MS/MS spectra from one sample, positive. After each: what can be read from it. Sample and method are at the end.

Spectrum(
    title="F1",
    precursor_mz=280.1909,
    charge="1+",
    ms2=[(97.1017,100,"C7H13+ loss of C9H13NO3"),(109.0288,80,"C6H5O2+ loss of C10H21NO"),(125.0600,60,"C7H9O2+ loss of C9H17NO"),(151.0756,45,"C9H11O2+ loss of C7H15NO"),(175.1483,143,"C13H19+ loss of C3H7NO3"),(221.1537,243,"C14H21O2+ loss of C2H5NO"),(238.1803,999,"C14H24NO2+ loss of C2H2O"),(262.1800,44),(263.1279,41),(280.1906,539,"C16H26NO3+ precursor")]
)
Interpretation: Ion formula C16H26NO3+; adduct and structure open. Retention time: 7.2 min.

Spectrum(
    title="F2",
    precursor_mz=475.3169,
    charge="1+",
    ms2=[(75.0448,133,"C3H7O2+"),(87.0083,301,"C3H3O3+"),(95.0861,76,"C7H11+"),(105.0186,85,"C3H5O4+"),(107.0862,41,"C8H11+"),(110.0969,38,"C7H12N+"),(121.0653,35,"C8H9O+"),(123.0809,53,"C8H11O+"),(135.0804,39,"C9H11O+"),(143.0341,735,"C6H7O4+"),(161.0447,457,"C6H9O5+"),(205.0531,167),(223.0637,698,"C14H9NO2+•"),(265.0740,180),(276.1965,56,"C17H26NO2+ loss of C10H17NO3"),(309.2282,87),(457.3074,144,"C27H41N2O4+ loss of H2O"),(475.3176,999,"C27H43N2O5+ precursor")]
)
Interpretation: The ion is best explained as C27H43N2O5+. Retention time: 7.4 min.

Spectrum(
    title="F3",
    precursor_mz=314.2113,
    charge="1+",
    ms2=[(79.0549,191,"C6H7+"),(81.0705,383,"C6H9+"),(91.0548,235,"C7H7+"),(93.0705,230,"C7H9+"),(105.0703,232,"C8H9+"),(107.0859,157,"C8H11+"),(109.0652,315,"C7H9O+"),(119.0858,242,"C9H11+ loss of C11H17NO2"),(131.0856,235,"C10H11+ loss of C10H17NO2"),(145.1013,263),(147.1169,253,"C11H15+ loss of C9H13NO2"),(157.1016,168,"C12H13+ loss of C8H15NO2"),(159.1168,205,"C12H15+ loss of C8H13NO2"),(246.1488,687,"C15H20NO2+ loss of C5H8"),(279.1569,169),(296.2009,744,"C20H26NO+ loss of H2O"),(297.1337,190),(314.2118,999,"C20H28NO2+ precursor")]
)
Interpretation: Ion formula C20H28NO2+; adduct and structure open. Retention time: 7.5 min.

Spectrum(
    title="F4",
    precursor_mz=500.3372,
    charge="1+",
    ms2=[(79.0549,31,"C6H7+"),(81.0705,37,"C6H9+"),(91.0548,36,"C7H7+"),(93.0704,45,"C7H9+"),(95.0497,25,"C6H7O+"),(95.0861,41,"C7H11+"),(105.0703,35,"C8H9+"),(107.0859,32,"C8H11+"),(119.0858,34,"C9H11+"),(131.0858,37,"C10H11+"),(135.0808,23,"C9H11O+"),(145.1014,28),(147.0804,27,"C10H11O+"),(152.1070,42,"C9H14NO+"),(170.1176,31,"C9H16NO2+"),(464.3162,152,"C30H42NO3+ loss of 2 H2O"),(482.3269,301,"C30H44NO4+ loss of H2O"),(500.3378,999,"C30H46NO5+ precursor")]
)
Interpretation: Ion formula C30H46NO5+; adduct and structure open. Retention time: 7.5 min.

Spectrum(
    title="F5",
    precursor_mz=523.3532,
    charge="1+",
    ms2=[(79.0550,42,"C6H7+"),(81.0706,142,"C6H9+"),(83.0500,29,"C5H7O+"),(93.0704,29,"C7H9+"),(95.0859,31,"C7H11+"),(105.0706,36,"C8H9+"),(107.0859,35,"C8H11+"),(109.0653,24,"C7H9O+"),(111.0446,40,"C6H7O2+"),(119.0857,47,"C9H11+"),(133.1015,47),(158.0966,203,"C11H12N+"),(256.1705,23,"C17H22NO+"),(264.1754,57,"C19H22N+"),(270.1864,24,"C18H24NO+"),(282.1850,80),(505.3428,306,"C32H45N2O3+ loss of H2O"),(523.3541,999,"C32H47N2O4+ precursor")]
)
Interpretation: Ion formula C32H47N2O4+; adduct and structure open. Retention time: 7.6 min.

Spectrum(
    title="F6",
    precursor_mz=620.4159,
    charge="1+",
    ms2=[(81.0704,166,"C6H9+"),(93.0704,222,"C7H9+"),(95.0861,152,"C7H11+"),(100.0762,999,"C5H10NO+"),(104.1073,120,"C5H14NO+"),(105.0704,151,"C8H9+"),(107.0861,187,"C8H11+"),(109.0652,114,"C7H9O+"),(118.0866,572,"C5H12NO2+"),(119.0860,114,"C9H11+"),(121.1015,152,"C9H13+"),(123.0447,233,"C7H7O2+"),(133.1014,174),(135.1170,159,"C10H15+"),(145.1015,137),(184.0732,266,"C9H12O4+•"),(584.3916,115),(602.4068,818,"C35H56NO7+ loss of H2O")]
)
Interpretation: Ion formula C35H58NO8+; adduct and structure open. Retention time: 7.6 min.

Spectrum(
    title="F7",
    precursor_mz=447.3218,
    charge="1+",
    ms2=[(82.0658,29,"C5H8N+"),(93.0704,43,"C7H9+"),(95.0861,44,"C7H11+"),(105.0704,50,"C8H9+"),(107.0860,49,"C8H11+"),(119.0858,42,"C9H11+"),(121.1015,27,"C9H13+"),(133.1014,45),(138.0916,40,"C8H12NO+"),(150.1280,43,"C10H16N+"),(161.0965,33,"C11H13O+"),(161.1325,47,"C12H17+"),(170.1179,71,"C9H16NO2+"),(184.1334,195,"C10H18NO2+"),(203.1435,47,"C14H19O+"),(210.1491,62,"C12H20NO2+"),(429.3116,270,"C26H41N2O3+ loss of H2O"),(447.3221,999,"C26H43N2O4+ precursor")]
)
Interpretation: Ion formula C26H43N2O4+; adduct and structure open. Retention time: 7.6 min.

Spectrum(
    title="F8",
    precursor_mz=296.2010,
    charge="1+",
    ms2=[(79.0549,215,"C6H7+"),(91.0548,343,"C7H7+"),(93.0705,317,"C7H9+"),(96.0813,642,"C6H10N+"),(105.0704,396,"C8H9+ loss of C12H17NO"),(108.0813,285,"C7H10N+ loss of C13H16O"),(117.0702,228,"C9H9+ loss of C11H17NO"),(119.0858,272,"C9H11+ loss of C11H15NO"),(129.0701,220,"C10H9+ loss of C10H17NO"),(131.0857,294,"C10H11+ loss of C10H15NO"),(143.0858,300,"C11H11+ loss of C9H15NO"),(145.1012,379),(155.0854,225,"C12H11+ loss of C8H15NO"),(157.1013,441,"C12H13+ loss of C8H13NO"),(174.1278,227,"C12H16N+ loss of C8H10O"),(261.1497,239),(279.1606,299),(296.2012,999,"C20H26NO+ precursor")]
)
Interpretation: Ion formula C20H26NO+; adduct and structure open. This ion alone may not settle the call. Retention time: 7.7 min.

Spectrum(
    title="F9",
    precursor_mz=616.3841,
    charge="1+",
    ms2=[(81.0705,44,"C6H9+"),(91.0548,47,"C7H7+"),(93.0704,62,"C7H9+"),(96.0449,218,"C5H6NO+"),(105.0704,62,"C8H9+"),(107.0860,46,"C8H11+"),(119.0859,56,"C9H11+"),(131.0857,55,"C10H11+"),(133.1013,41),(145.1013,50),(172.0606,205,"C7H10NO4+"),(598.3745,999,"C35H52NO7+ loss of H2O"),(616.3850,497,"C35H54NO8+ precursor")]
)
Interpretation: Ion formula C35H54NO8+; adduct and structure open. Retention time: 7.9 min.

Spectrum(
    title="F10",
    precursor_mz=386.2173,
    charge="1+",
    ms2=[(84.0450,331,"C4H6NO+"),(97.0653,231,"C6H9O+"),(109.1016,308,"C8H13+"),(116.0711,204,"C5H10NO2+"),(117.0551,214,"C5H9O3+"),(133.1014,312),(134.0814,728,"C5H12NO3+"),(151.1120,482,"C10H15O+"),(161.0963,210,"C11H13O+"),(175.1119,260,"C12H15O+"),(179.1068,668,"C11H15O2+"),(193.1225,373,"C12H17O2+ loss of C7H15NO5"),(203.1067,410,"C13H15O2+ loss of C6H17NO5"),(221.1174,999,"C13H17O3+ loss of C6H15NO4"),(253.1435,748,"C14H21O4+ loss of C5H11NO3"),(336.1809,237,"C18H26NO5+ loss of CH6O2"),(354.1917,443,"C18H28NO6+ loss of CH4O"),(368.2071,279,"C19H30NO6+ loss of H2O")]
)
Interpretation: Ion formula C19H32NO7+; adduct and structure open. Retention time: 8.0 min.

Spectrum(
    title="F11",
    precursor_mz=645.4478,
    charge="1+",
    ms2=[(105.0705,32,"C8H9+"),(119.0858,30,"C9H11+"),(133.1016,29),(140.1068,46,"C8H14NO+"),(153.1155,30),(166.1230,21,"C10H16NO+"),(171.1177,20,"C13H15+"),(243.1499,35,"C15H19N2O+"),(246.2218,206,"C17H28N+"),(262.2189,26),(264.2324,290,"C17H30NO+"),(269.1290,87,"C16H17N2O2+"),(508.3765,66,"C30H52O6+•"),(526.3944,30),(549.4033,20),(567.4154,143,"C32H57NO7+•"),(585.4267,451,"C35H57N2O5+ loss of C2H4O2"),(645.4479,999,"C37H61N2O7+ precursor")]
)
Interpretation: Ion formula C37H61N2O7+; adduct and structure open. Retention time: 8.0 min.

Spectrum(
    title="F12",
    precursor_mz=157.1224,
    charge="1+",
    ms2=[(79.0549,10,"C6H7+ loss of C3H10O2"),(80.0977,11),(85.1018,161,"C6H13+ loss of C3H4O2"),(95.0860,37,"C7H11+ loss of C2H6O2"),(97.0653,49,"C6H9O+ loss of C3H8O"),(97.1017,14,"C7H13+ loss of C2H4O2"),(99.0445,12,"C5H7O2+ loss of C4H10"),(111.0444,14),(113.0964,46,"C7H13O+ loss of C2H4O"),(121.1009,11,"C9H13+ loss of 2 H2O"),(128.0625,14),(129.0702,53),(142.0776,71),(157.1225,999,"C9H17O2+ precursor")]
)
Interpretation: Ion formula C9H17O2+; adduct and structure open. Retention time: 8.1 min.

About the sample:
Source given for the study: environmental samples
Acquired on: Q Exactive
Preparation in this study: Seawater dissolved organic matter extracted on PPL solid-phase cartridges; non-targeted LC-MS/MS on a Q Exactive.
Extract: PPL solid-phase extraction
Material: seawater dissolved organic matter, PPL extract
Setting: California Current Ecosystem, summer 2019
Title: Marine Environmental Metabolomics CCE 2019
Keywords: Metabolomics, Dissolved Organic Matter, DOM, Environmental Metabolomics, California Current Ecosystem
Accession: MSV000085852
